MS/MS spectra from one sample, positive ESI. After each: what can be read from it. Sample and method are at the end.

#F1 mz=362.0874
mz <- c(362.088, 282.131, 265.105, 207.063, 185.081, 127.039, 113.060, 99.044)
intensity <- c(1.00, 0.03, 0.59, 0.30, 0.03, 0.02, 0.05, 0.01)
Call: [M+Na]+, C12H21NO8S, CC1(C)OC2COC3(COS(N)(=O)=O)OC(C)(C)OC3C2O1, topiramate [level 2] No standard was run, so an isomer is possible. Class: Organoheterocyclic compounds / Dioxolopyrans. Eluted at 173 s.
Fragment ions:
  m/z 113.060 C6H9O2+
  m/z 185.081 C9H13O4+ loss of C3H8NNaO4S
  m/z 207.063 C9H12NaO4+ loss of C3H9NO4S
  m/z 265.105 C12H18NaO5+ loss of H3NO3S
  m/z 282.131 C12H21NNaO5+ loss of SO3
  m/z 362.088 C12H21NNaO8S+ precursor

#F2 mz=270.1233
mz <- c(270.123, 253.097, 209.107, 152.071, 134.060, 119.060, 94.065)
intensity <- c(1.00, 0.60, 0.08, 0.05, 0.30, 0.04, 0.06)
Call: Ion C15H16N3O2+, likely [M+H]+ of C15H15N3O2; structure open. Likely class: Benzene and substituted derivatives. Estimated probability 0.93. Eluted at 194 s.
Fragment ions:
  m/z 94.065 C6H8N+ loss of C9H8N2O2
  m/z 119.060 C7H7N2+ loss of C8H9NO2
  m/z 134.060 C8H8NO+ loss of C7H8N2O
  m/z 152.071 C8H10NO2+ loss of C7H6N2
  m/z 209.107 C14H13N2+ loss of CH3NO2
  m/z 253.097 C15H13N2O2+ loss of NH3
  m/z 270.123 C15H16N3O2+ precursor

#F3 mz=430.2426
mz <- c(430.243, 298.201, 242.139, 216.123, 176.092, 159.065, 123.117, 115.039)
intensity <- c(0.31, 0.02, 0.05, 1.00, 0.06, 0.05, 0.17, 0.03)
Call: The ion is C21H36NO8+. Likely class: Carboxylic acids and derivatives. Estimated probability 0.99. Eluted at 234 s.
Fragment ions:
  m/z 123.117 C9H15+
  m/z 159.065 C7H11O4+
  m/z 176.092 C7H14NO4+
  m/z 216.123 C10H18NO4+
  m/z 242.139 C12H20NO4+ loss of C9H16O4
  m/z 430.243 C21H36NO8+ precursor

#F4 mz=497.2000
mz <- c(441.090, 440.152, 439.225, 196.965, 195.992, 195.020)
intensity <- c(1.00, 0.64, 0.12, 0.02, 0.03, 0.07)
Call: No confident match or formula. Eluted at 284 s.

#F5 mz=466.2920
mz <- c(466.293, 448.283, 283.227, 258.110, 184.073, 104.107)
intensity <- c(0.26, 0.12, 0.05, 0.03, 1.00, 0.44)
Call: Fragments are those of a lysophosphatidylcholine. Mass fits LPC 14:1, C22H44NO7P, as [M+H]+. Eluted at 308 s.
Fragment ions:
  m/z 104.107 C5H14NO+
  m/z 184.073 C5H15NO4P+
  m/z 283.227 C17H31O3+ loss of C5H14NO4P
  m/z 448.283 C22H43NO6P+ loss of H2O
  m/z 466.293 C22H45NO7P+ precursor

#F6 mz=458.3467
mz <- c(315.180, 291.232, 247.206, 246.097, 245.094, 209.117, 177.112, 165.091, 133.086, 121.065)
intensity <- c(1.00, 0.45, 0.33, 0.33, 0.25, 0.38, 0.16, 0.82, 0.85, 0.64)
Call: The ion is C25H48NO6+. Likely class: Benzene and substituted derivatives. Estimated probability 1.00. Eluted at 413 s.
Fragment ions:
  m/z 121.065 C8H9O+
  m/z 165.091 C10H13O2+
  m/z 209.117 C12H17O3+
  m/z 246.097 C10H16NO6+
  m/z 247.206 C17H27O+
  m/z 315.180 C16H27O6+ loss of C9H21N

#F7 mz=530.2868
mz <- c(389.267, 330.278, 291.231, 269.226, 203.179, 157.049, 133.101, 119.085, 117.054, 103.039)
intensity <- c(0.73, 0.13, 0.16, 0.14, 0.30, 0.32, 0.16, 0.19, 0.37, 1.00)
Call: Ion C26H45NO8P+, likely [M+H]+ of C26H44NO8P; structure open. Likely class: Glycerophospholipids. Estimated probability 0.96. Eluted at 414 s.
Fragment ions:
  m/z 103.039 C4H7O3+
  m/z 117.054 C5H9O3+
  m/z 119.085 C9H11+
  m/z 133.101 C10H13+
  m/z 157.049 C7H9O4+
  m/z 203.179 C15H23+
  m/z 269.226 C20H29+
  m/z 291.231 C19H31O2+
  m/z 330.278 C22H36NO+
  m/z 389.267 C24H37O4+ loss of C2H8NO4P
Structure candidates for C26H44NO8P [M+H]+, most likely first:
  CCCCCC=CCC=CCC=CCC=CCCCC(=O)OCC(COP(=O)(O)OCCN)OC=O (in silico): 0.07
  CCCCCC=CCC=CCC=CCC=CCCCC(=O)OC(COC=O)COP(=O)(O)OCCN (in silico): 0.06
  none of these: 0.87

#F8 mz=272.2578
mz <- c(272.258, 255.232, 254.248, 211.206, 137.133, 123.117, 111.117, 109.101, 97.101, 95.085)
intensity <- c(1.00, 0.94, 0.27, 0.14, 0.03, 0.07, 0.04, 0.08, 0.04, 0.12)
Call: Tentative: Myristoyl Ethanolamide (C16H33NO2, [M+H]+), CCCCCCCCCCCCCC(=O)NCCO, or a close isomer. Lipid shorthand: NAE 14:0. Chain, branch and double-bond positions are not determined. (Organic nitrogen compounds / Organonitrogen compounds). Eluted at 434 s.
Fragment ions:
  m/z 95.085 C7H11+ loss of C9H23NO2
  m/z 97.101 C7H13+ loss of C9H21NO2
  m/z 109.101 C8H13+ loss of C8H21NO2
  m/z 111.117 C8H15+ loss of C8H19NO2
  m/z 123.117 C9H15+ loss of C7H19NO2
  m/z 211.206 C14H27O+ loss of C2H7NO
  m/z 254.248 C16H32NO+ loss of H2O
  m/z 255.232 C16H31O2+ loss of NH3
  m/z 272.258 C16H34NO2+ precursor

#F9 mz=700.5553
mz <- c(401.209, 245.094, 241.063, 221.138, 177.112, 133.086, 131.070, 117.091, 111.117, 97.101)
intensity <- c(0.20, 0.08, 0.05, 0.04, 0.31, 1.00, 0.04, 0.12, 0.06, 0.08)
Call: Ion C36H78NO11+, likely [M+NH4]+ of C36H74O11; structure open. Likely class: Organooxygen compounds. Estimated probability 0.98. Eluted at 594 s.
Fragment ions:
  m/z 97.101 C7H13+
  m/z 111.117 C8H15+
  m/z 117.091 C6H13O2+
  m/z 131.070 C6H11O3+
  m/z 133.086 C6H13O3+
  m/z 177.112 C8H17O4+
Structure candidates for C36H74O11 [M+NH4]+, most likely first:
  CCCCCCCCCCCCCCCCOCCOCCOCCOCCOCCOCCOCCOCCOCCOCCO: 0.50
  none of these: 0.50

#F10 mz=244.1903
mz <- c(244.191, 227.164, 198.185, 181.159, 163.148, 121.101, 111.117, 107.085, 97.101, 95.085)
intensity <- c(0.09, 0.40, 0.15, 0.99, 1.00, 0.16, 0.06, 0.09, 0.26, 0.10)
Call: The ion is C13H26NO3+. Estimated probability 1.00. Eluted at 620 s.
Fragment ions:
  m/z 95.085 C7H11+ loss of C6H15NO3
  m/z 97.101 C7H13+ loss of C6H13NO3
  m/z 107.085 C8H11+ loss of C5H15NO3
  m/z 111.117 C8H15+ loss of C5H11NO3
  m/z 121.101 C9H13+ loss of C4H13NO3
  m/z 163.148 C12H19+ loss of CH7NO3
  m/z 181.159 C12H21O+ loss of CH5NO2
  m/z 198.185 C12H24NO+ loss of CH2O2
  m/z 227.164 C13H23O3+ loss of NH3
  m/z 244.191 C13H26NO3+ precursor

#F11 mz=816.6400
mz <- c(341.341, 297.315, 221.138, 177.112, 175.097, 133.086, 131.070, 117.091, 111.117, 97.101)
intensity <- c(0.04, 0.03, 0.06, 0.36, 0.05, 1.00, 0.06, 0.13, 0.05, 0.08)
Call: Ion C42H90NO13+, likely [M+NH4]+ of C42H86O13; structure open. Likely class: Organooxygen compounds. Estimated probability 0.93. Eluted at 696 s.
Fragment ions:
  m/z 97.101 C7H13+
  m/z 111.117 C8H15+
  m/z 117.091 C6H13O2+
  m/z 131.070 C6H11O3+
  m/z 133.086 C6H13O3+
  m/z 175.097 C8H15O4+
  m/z 177.112 C8H17O4+
  m/z 221.138 C10H21O5+
Structure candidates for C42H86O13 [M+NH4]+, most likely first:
  CCCCCCCCCCCCCCCCCCOCCOCCOCCOCCOCCOCCOCCOCCOCCOCCOCCOCCO: 0.49
  none of these: 0.51

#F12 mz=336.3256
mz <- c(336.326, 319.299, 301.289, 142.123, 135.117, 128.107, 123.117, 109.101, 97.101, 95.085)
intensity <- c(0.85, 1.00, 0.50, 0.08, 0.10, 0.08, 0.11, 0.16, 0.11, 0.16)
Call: The ion is C22H42NO+. Estimated probability 0.98. Eluted at 721 s.
Fragment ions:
  m/z 95.085 C7H11+
  m/z 97.101 C7H13+
  m/z 109.101 C8H13+
  m/z 123.117 C9H15+
  m/z 128.107 C7H14NO+
  m/z 135.117 C10H15+
  m/z 142.123 C8H16NO+ loss of C14H26
  m/z 301.289 C22H37+ loss of H2O + NH3
  m/z 319.299 C22H39O+ loss of NH3
  m/z 336.326 C22H42NO+ precursor

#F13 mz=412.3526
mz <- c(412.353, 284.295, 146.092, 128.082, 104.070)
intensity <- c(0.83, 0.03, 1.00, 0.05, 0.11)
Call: Ion C23H46N3O3+, likely [M+H]+ of C23H45N3O3; structure open. Estimated probability 0.97. Eluted at 726 s.
Fragment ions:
  m/z 104.070 C4H10NO2+
  m/z 128.082 C5H10N3O+
  m/z 146.092 C5H12N3O2+
  m/z 412.353 C23H46N3O3+ precursor
Structure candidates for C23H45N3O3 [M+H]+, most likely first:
  CCCCCCCCCCCCCCCCCC(=O)NC(=N)N(C)CC(=O)OC (in silico): 0.13
  CCCCCCCCCCCCCCCCCC(=O)N(CCCC(=O)O)C(=N)N (in silico): 0.03
  none of these: 0.84

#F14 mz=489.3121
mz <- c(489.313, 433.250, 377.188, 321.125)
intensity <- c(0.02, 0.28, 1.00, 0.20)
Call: Ion C29H46O4P+, likely [M+H]+ of C29H45O4P; structure open. Estimated probability 0.92. Eluted at 761 s.
Fragment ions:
  m/z 321.125 C17H22O4P+ loss of C12H24
  m/z 377.188 C21H30O4P+ loss of C8H16
  m/z 433.250 C25H38O4P+ loss of C4H8
  m/z 489.313 C29H46O4P+ precursor
Structure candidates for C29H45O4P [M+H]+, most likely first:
  bis(2,4-ditert-butylphenyl) methyl phosphate, COP(=O)(Oc1ccc(C(C)(C)C)cc1C(C)(C)C)Oc1ccc(C(C)(C)C)cc1C(C)(C)C: 0.37
  none of these: 0.63

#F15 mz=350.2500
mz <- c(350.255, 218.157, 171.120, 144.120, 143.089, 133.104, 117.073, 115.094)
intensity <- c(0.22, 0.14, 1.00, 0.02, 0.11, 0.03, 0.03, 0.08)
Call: C21H36NOS+ fits the precursor and fragments; [M+H]+ of C21H35NOS. Structure not assigned. Eluted at 809 s.
Fragment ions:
  m/z 143.089 C8H15S+
  m/z 171.120 C10H19S+ loss of C11H17NO
  m/z 218.157 C11H24NOS+ loss of C10H12

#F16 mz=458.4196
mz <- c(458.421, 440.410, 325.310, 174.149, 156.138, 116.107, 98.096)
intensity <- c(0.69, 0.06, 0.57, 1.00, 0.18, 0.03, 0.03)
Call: Ion C27H56NO4+, likely [M+H]+ of C27H55NO4; structure open. Likely class: Fatty Acyls. Estimated probability 0.94. Eluted at 877 s.
Fragment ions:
  m/z 156.138 C9H18NO+
  m/z 174.149 C9H20NO2+
  m/z 325.310 C21H41O2+ loss of C6H15NO2
  m/z 440.410 C27H54NO3+ loss of H2O
  m/z 458.421 C27H56NO4+ precursor
Structure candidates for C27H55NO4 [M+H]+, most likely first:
  CCCCCCCCCCCCCCCCCC(=O)OC(C)CN(CC(C)O)CC(C)O (in silico): 0.10
  none of these: 0.90

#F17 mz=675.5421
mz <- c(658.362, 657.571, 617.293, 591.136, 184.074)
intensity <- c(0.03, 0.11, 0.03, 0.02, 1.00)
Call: sphingomyelin; SM 32:1;O2; C37H75N2O6P; [M+H]+. Only the total of carbons and double bonds is known. Eluted at 965 s.

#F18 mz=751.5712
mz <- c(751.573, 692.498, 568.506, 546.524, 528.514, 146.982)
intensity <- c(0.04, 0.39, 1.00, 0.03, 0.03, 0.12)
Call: Lipid SM 36:2;O2 (C41H81N2O6P, [M+Na]+); chains and positions are not fixed. Estimated probability 1.00. Eluted at 1115 s.
Fragment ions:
  m/z 146.982 C2H5NaO4P+
  m/z 568.506 C36H67NNaO2+ loss of C5H14NO4P
  m/z 692.498 C38H72NNaO6P+ loss of C3H9N
  m/z 751.573 C41H81N2NaO6P+ precursor

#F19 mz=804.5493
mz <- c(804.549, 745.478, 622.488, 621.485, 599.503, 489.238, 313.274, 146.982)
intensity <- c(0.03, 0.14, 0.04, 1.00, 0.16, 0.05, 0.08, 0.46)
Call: The ion is C44H80NNaO8P+. Likely class: Glycerophospholipids. Estimated probability 0.99. Eluted at 1119 s.
Fragment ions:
  m/z 146.982 C2H5NaO4P+
  m/z 313.274 C19H37O3+
  m/z 489.238 C25H39NaO6P+
  m/z 599.503 C39H67O4+
  m/z 745.478 C41H71NaO8P+ loss of C3H9N
  m/z 804.549 C44H80NNaO8P+ precursor

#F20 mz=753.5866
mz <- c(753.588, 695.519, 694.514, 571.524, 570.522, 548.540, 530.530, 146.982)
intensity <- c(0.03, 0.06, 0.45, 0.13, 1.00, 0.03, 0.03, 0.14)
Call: Lipid SM 36:1;O2 (C41H83N2O6P, [M+Na]+); chains and positions are not fixed. Estimated probability 0.96. Eluted at 1216 s.
Fragment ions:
  m/z 146.982 C2H5NaO4P+
  m/z 694.514 C38H74NNaO6P+ loss of C3H9N
  m/z 753.588 C41H83N2NaO6P+ precursor

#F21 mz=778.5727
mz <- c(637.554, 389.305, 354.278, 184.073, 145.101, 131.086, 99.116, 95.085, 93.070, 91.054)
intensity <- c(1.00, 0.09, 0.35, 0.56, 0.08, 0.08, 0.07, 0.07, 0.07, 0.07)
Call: The ion is C45H81NO7P+. Likely class: Glycerophospholipids. Estimated probability 1.00. Eluted at 1302 s.
Fragment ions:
  m/z 91.054 C7H7+
  m/z 93.070 C7H9+
  m/z 95.085 C7H11+
  m/z 99.116 C7H15+
  m/z 131.086 C10H11+
  m/z 145.101 C11H13+
  m/z 184.073 C5H15NO4P+
  m/z 354.278 C24H36NO+
  m/z 389.305 C25H41O3+
  m/z 637.554 C43H73O3+ loss of C2H8NO4P

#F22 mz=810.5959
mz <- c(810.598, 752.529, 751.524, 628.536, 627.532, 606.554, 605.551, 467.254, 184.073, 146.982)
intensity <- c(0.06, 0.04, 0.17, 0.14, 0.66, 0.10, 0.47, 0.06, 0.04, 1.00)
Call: The ion is C44H86NNaO8P+. Likely class: Glycerophospholipids. Estimated probability 0.94. Eluted at 1317 s.
Fragment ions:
  m/z 146.982 C2H5NaO4P+
  m/z 467.254 C23H41NaO6P+
  m/z 605.551 C39H73O4+
  m/z 751.524 C41H77NaO8P+ loss of C3H9N
  m/z 810.598 C44H86NNaO8P+ precursor

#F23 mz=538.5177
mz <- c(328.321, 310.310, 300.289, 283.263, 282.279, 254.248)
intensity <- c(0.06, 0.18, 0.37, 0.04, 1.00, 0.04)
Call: Ion C34H68NO3+, likely [M+H]+ of C34H67NO3; structure open. Likely class: Fatty Acyls. Estimated probability 0.98. Eluted at 1331 s.
Fragment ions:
  m/z 282.279 C18H36NO+
  m/z 283.263 C18H35O2+
  m/z 300.289 C18H38NO2+
  m/z 310.310 C20H40NO+
  m/z 328.321 C20H42NO2+
Structure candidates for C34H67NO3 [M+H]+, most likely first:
  2-(hexadecanoylamino)ethyl hexadecanoate, CCCCCCCCCCCCCCCC(=O)NCCOC(=O)CCCCCCCCCCCCCCC: 0.25
  N-hexadecanoyl-N-(2-hydroxyethyl)hexadecanamide, CCCCCCCCCCCCCCCC(=O)N(CCO)C(=O)CCCCCCCCCCCCCCC: 0.06
  none of these: 0.69

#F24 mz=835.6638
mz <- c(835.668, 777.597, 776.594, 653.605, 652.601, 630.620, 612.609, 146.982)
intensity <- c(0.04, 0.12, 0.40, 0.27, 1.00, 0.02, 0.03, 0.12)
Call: Lipid SM 42:2;O2 (C47H93N2O6P, [M+Na]+); chains and positions are not fixed. Estimated probability 0.92. Eluted at 1385 s.
Fragment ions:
  m/z 146.982 C2H5NaO4P+
  m/z 776.594 C44H84NNaO6P+ loss of C3H9N
  m/z 835.668 C47H93N2NaO6P+ precursor

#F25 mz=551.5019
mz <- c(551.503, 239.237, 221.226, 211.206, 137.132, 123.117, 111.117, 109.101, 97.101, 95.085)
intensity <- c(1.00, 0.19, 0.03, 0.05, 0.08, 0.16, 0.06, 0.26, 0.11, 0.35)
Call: The ion is C35H67O4+. Likely class: Glycerolipids. Estimated probability 1.00. Eluted at 1386 s.
Fragment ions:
  m/z 95.085 C7H11+
  m/z 97.101 C7H13+
  m/z 109.101 C8H13+
  m/z 111.117 C8H15+
  m/z 123.117 C9H15+
  m/z 137.132 C10H17+
  m/z 211.206 C14H27O+
  m/z 221.226 C16H29+
  m/z 239.237 C16H31O+
  m/z 551.503 C35H67O4+ precursor

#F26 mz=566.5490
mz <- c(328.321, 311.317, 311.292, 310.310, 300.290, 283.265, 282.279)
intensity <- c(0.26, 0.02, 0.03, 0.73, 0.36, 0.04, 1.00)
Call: Ion C36H72NO3+, likely [M+H]+ of C36H71NO3; structure open. Likely class: Fatty Acyls. Estimated probability 0.99. Eluted at 1402 s.
Fragment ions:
  m/z 282.279 C18H36NO+
  m/z 300.290 C18H38NO2+
  m/z 310.310 C20H40NO+
  m/z 328.321 C20H42NO2+
Structure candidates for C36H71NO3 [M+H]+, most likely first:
  N-hexadecanoyl-N-(2-hydroxyethyl)octadecanamide, CCCCCCCCCCCCCCCCCC(=O)N(CCO)C(=O)CCCCCCCCCCCCCCC: 0.06
  CCCCCCCCCCCCCCCCCC(=O)NCCOC(=O)CCCCCCCCCCCCCCC (in silico): 0.03
  CCCCCCCCCCCCCCCCCC(=O)OCCNC(=O)CCCCCCCCCCCCCCC (in silico): 0.03
  none of these: 0.88

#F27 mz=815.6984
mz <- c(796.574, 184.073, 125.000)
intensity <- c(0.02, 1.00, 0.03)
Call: Ion C47H96N2O6P+, likely [M+H]+ of C47H95N2O6P; structure open. Likely class: Sphingolipids. Estimated probability 0.97. Eluted at 1415 s.
Fragment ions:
  m/z 184.073 C5H15NO4P+

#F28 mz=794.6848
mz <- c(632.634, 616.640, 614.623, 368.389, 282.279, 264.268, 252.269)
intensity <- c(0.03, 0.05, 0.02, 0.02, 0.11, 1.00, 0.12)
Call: Ion C48H92NO7+, likely [M+H-H2O]+ of C48H93NO8; structure open. Likely class: Sphingolipids. Estimated probability 0.99. Eluted at 1464 s.
Fragment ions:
  m/z 252.269 C17H34N+
  m/z 264.268 C18H34N+
  m/z 282.279 C18H36NO+
  m/z 616.640 C42H82NO+ loss of C6H10O6

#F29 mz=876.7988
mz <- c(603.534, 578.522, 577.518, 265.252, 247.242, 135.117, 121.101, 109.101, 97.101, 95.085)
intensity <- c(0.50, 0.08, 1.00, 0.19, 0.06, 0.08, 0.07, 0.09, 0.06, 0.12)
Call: triacylglycerol; TG 52:2; C55H102O6; [M+NH4]+. Eluted at 1682 s.
Fragment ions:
  m/z 95.085 C7H11+
  m/z 97.101 C7H13+
  m/z 109.101 C8H13+
  m/z 121.101 C9H13+
  m/z 135.117 C10H15+
  m/z 247.242 C18H31+
  m/z 265.252 C18H33O+
  m/z 577.518 C37H69O4+
  m/z 603.534 C39H71O4+

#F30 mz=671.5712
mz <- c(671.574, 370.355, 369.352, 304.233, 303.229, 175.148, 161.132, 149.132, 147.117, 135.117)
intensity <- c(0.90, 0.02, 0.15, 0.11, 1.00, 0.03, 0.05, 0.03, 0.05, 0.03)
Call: Level 3: C45H76O2 | [M+Na]+ | CE 18:2 or isomer. (cholesteryl ester). Eluted at 1700 s.
Fragment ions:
  m/z 161.132 C12H17+
  m/z 303.229 C18H32NaO2+
  m/z 369.352 C27H45+
  m/z 671.574 C45H76NaO2+ precursor

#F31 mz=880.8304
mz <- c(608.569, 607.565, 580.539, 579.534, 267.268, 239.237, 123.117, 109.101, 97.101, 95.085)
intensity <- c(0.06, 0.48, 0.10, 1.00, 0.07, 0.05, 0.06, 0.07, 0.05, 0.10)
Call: Lipid: TG 52:0 (C55H106O6, [M+NH4]+). Eluted at 1749 s.
Fragment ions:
  m/z 95.085 C7H11+
  m/z 97.101 C7H13+
  m/z 109.101 C8H13+
  m/z 123.117 C9H15+
  m/z 239.237 C16H31O+
  m/z 267.268 C18H35O+
  m/z 579.534 C37H71O4+
  m/z 607.565 C39H75O4+

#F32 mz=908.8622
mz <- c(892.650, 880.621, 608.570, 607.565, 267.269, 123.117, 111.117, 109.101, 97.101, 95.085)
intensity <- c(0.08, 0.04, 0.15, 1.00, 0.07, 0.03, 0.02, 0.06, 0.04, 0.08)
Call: [M+NH4]+ of TG 54:0, C57H110O6 (rule-based lipid annotation). Eluted at 1791 s.
Fragment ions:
  m/z 95.085 C7H11+
  m/z 97.101 C7H13+
  m/z 109.101 C8H13+
  m/z 267.269 C18H35O+
  m/z 607.565 C39H75O4+

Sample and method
Acquired on: LTQ Velos ETD
Method: LC-MS/MS lipidomics, positive mode
Run type: pooled QC
Title: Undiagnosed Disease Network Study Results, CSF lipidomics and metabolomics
